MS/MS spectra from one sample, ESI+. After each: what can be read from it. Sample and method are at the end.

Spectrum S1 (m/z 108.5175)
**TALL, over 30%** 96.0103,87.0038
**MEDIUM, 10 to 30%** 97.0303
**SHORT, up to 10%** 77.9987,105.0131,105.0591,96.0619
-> Unknown. tR 11.3 min.

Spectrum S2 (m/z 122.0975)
**TALL, over 30%** 105.0704 [C8H9+ (loss of NH3)]
**MEDIUM, 10 to 30%** 122.0962 [C8H12N+ (precursor)]
**SHORT, up to 10%** 105.0408,103.0484,104.9474
-> Ion formula C8H12N+; adduct and structure open. Likely class: Benzene and substituted derivatives. Estimated probability 1.00. tR 10.9 min.

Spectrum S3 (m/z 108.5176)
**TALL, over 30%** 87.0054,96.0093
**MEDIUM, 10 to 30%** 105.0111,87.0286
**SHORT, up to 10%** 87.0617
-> No annotation. tR 11.4 min.

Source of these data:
Species named by the depositors: Escherichia coli
MS platform: maXis 4G
Preparation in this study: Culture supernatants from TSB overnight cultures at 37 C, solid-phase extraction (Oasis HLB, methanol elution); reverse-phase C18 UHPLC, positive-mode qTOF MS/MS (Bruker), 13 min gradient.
Medium: tryptic soy broth
Extract: solid-phase extraction, methanol eluate
Material: culture supernatant
Title: AMG Bloom Attack
